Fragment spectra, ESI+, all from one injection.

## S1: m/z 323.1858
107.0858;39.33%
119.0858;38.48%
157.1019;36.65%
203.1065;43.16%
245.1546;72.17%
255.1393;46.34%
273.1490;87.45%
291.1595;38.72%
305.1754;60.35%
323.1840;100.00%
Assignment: The ion is C18H27O5+. (p = 1.00). Retention time: 8.1 min.
Assigned peaks: 107.0858 C8H11+; 119.0858 C9H11+; 157.1019 C12H13+; 203.1065 C13H15O2+; 245.1546 C16H21O2+ loss of C2H6O3; 255.1393 C17H19O2+ loss of CH8O3; 273.1490 C17H21O3+ loss of CH6O2; 291.1595 C17H23O4+ loss of CH4O; 305.1754 C18H25O4+ loss of H2O; 323.1840 C18H27O5+ precursor

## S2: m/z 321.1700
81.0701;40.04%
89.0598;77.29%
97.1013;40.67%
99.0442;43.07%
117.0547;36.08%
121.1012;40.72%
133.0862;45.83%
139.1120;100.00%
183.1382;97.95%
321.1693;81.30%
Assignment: Likely formula C18H24O5 ([M+H]+, ion C18H25O5+). (p = 0.80). Retention time: 8.2 min.
Assigned peaks: 81.0701 C6H9+; 97.1013 C7H13+; 99.0442 C5H7O2+; 117.0547 C5H9O3+; 121.1012 C9H13+; 139.1120 C9H15O+; 183.1382 C11H19O2+; 321.1693 C18H25O5+ precursor

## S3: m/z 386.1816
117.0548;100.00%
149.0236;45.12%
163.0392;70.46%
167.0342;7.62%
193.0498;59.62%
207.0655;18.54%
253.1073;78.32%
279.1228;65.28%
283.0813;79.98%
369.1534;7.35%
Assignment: Likely formula C18H24O8 ([M+NH4]+, ion C18H28NO8+). (p = 0.97). Retention time: 8.2 min.
Assigned peaks: 117.0548 C5H9O3+; 149.0236 C8H5O3+; 163.0392 C9H7O3+; 167.0342 C8H7O4+; 193.0498 C10H9O4+; 207.0655 C11H11O4+; 253.1073 C13H17O5+; 279.1228 C15H19O5+; 283.0813 C13H15O7+; 369.1534 C18H25O8+ loss of NH3

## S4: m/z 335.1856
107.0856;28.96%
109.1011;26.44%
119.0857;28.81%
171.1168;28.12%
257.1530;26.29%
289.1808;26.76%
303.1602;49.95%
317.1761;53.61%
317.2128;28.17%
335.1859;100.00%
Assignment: The ion is C19H27O5+. (p = 1.00). Retention time: 8.3 min.
Assigned peaks: 107.0856 C8H11+; 109.1011 C8H13+; 119.0857 C9H11+; 171.1168 C13H15+; 257.1530 C17H21O2+ loss of C2H6O3; 289.1808 C18H25O3+ loss of CH2O2; 303.1602 C18H23O4+ loss of CH4O; 317.1761 C19H25O4+ loss of H2O; 335.1859 C19H27O5+ precursor

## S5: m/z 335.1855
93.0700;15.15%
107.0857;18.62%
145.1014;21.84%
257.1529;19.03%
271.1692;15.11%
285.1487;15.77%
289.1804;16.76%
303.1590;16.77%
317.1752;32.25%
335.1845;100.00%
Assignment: The ion is C19H27O5+. (p = 1.00). Retention time: 8.4 min.
Assigned peaks: 93.0700 C7H9+; 107.0857 C8H11+; 145.1014 C11H13+; 271.1692 C18H23O2+ loss of CH2O2 + H2O; 285.1487 C18H21O3+ loss of CH6O2; 289.1804 C18H25O3+ loss of CH2O2; 303.1590 C18H23O4+ loss of CH4O; 317.1752 C19H25O4+ loss of H2O; 335.1845 C19H27O5+ precursor

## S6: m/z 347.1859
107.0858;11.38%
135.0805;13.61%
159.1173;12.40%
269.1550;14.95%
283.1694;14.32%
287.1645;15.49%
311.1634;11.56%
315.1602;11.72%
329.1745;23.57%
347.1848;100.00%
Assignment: The ion is C20H27O5+. (p = 0.99). Retention time: 8.4 min.
Assigned peaks: 107.0858 C8H11+; 135.0805 C9H11O+; 159.1173 C12H15+; 269.1550 C18H21O2+ loss of C2H6O3; 283.1694 C19H23O2+ loss of CH2O2 + H2O; 287.1645 C18H23O3+ loss of C2H4O2; 311.1634 C20H23O3+ loss of 2 H2O; 315.1602 C19H23O4+ loss of CH4O; 329.1745 C20H25O4+ loss of H2O; 347.1848 C20H27O5+ precursor

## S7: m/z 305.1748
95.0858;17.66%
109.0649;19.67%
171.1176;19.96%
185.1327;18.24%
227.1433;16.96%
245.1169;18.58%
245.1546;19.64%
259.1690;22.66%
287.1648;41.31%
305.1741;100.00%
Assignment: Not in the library, but it fragments like parthenolide (C=C1C(=O)OC2C1CCC(C)=CCCC1(C)OC21) offset by +56.0262 = +C3H4O. Ion C18H25O4+, neutral C18H24O4. The scaffold is a hypothesis. Possibly an in-source product of S1. Retention time: 8.1 min.
Assigned peaks: 95.0858 C7H11+; 109.0649 C7H9O+; 171.1176 C13H15+; 185.1327 C14H17+; 227.1433 C16H19O+ loss of C2H6O3; 245.1169 C15H17O3+ loss of C3H8O; 245.1546 C16H21O2+ loss of C2H4O2; 259.1690 C17H23O2+ loss of CH2O2; 287.1648 C18H23O3+ loss of H2O; 305.1741 C18H25O4+ precursor

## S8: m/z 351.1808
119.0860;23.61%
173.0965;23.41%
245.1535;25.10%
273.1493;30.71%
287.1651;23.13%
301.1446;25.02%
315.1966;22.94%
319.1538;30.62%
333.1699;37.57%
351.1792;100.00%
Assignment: Likely formula C19H26O6 ([M+H]+, ion C19H27O6+). (p = 0.88). Retention time: 8.1 min.
Assigned peaks: 119.0860 C9H11+; 173.0965 C12H13O+; 245.1535 C16H21O2+; 273.1493 C17H21O3+ loss of C2H6O3; 287.1651 C18H23O3+ loss of CH2O2 + H2O; 301.1446 C18H21O4+ loss of CH6O2; 319.1538 C18H23O5+ loss of CH4O; 333.1699 C19H25O5+ loss of H2O; 351.1792 C19H27O6+ precursor

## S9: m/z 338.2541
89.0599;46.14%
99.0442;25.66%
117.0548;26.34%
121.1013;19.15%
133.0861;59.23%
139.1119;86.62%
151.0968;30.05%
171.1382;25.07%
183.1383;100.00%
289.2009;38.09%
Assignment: Likely formula C16H32O6 ([M+NH4]+, ion C16H36NO6+). (p = 0.99). Retention time: 8.2 min.
Assigned peaks: 89.0599 C4H9O2+; 99.0442 C5H7O2+; 117.0548 C5H9O3+; 121.1013 C9H13+; 133.0861 C6H13O3+; 139.1119 C9H15O+; 151.0968 C6H15O4+; 171.1382 C10H19O2+; 183.1383 C11H19O2+; 289.2009 C15H29O5+ loss of CH7NO

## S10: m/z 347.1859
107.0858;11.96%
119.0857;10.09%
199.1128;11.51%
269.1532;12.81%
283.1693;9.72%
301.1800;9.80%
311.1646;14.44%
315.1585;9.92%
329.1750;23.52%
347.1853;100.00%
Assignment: The ion is C20H27O5+. (p = 0.99). Retention time: 8.1 min.
Assigned peaks: 107.0858 C8H11+; 119.0857 C9H11+; 199.1128 C14H15O+; 269.1532 C18H21O2+ loss of C2H6O3; 283.1693 C19H23O2+ loss of CH2O2 + H2O; 301.1800 C19H25O3+ loss of CH2O2; 311.1646 C20H23O3+ loss of 2 H2O; 315.1585 C19H23O4+ loss of CH4O; 329.1750 C20H25O4+ loss of H2O; 347.1853 C20H27O5+ precursor

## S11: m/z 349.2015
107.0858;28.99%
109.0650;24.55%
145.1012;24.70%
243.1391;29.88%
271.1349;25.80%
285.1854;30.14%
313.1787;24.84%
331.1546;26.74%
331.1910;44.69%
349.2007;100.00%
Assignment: Likely formula C20H28O5 ([M+H]+, ion C20H29O5+). (p = 0.71). Retention time: 8.2 min.
Assigned peaks: 107.0858 C8H11+; 109.0650 C7H9O+; 145.1012 C11H13+; 243.1391 C16H19O2+; 285.1854 C19H25O2+ loss of CH2O2 + H2O; 331.1910 C20H27O4+ loss of H2O; 349.2007 C20H29O5+ precursor

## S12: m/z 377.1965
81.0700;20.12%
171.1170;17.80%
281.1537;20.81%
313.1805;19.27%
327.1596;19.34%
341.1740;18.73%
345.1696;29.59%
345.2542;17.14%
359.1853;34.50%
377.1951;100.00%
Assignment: The ion is C21H29O6+. (p = 1.00). Retention time: 8.3 min.
Assigned peaks: 81.0700 C6H9+; 171.1170 C13H15+; 281.1537 C19H21O2+ loss of C2H8O4; 313.1805 C20H25O3+ loss of CH2O2 + H2O; 327.1596 C20H23O4+ loss of CH6O2; 341.1740 C21H25O4+ loss of 2 H2O; 345.1696 C20H25O5+ loss of CH4O; 359.1853 C21H27O5+ loss of H2O; 377.1951 C21H29O6+ precursor

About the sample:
Source given for the study: environmental samples
Acquired on: Q Exactive
Study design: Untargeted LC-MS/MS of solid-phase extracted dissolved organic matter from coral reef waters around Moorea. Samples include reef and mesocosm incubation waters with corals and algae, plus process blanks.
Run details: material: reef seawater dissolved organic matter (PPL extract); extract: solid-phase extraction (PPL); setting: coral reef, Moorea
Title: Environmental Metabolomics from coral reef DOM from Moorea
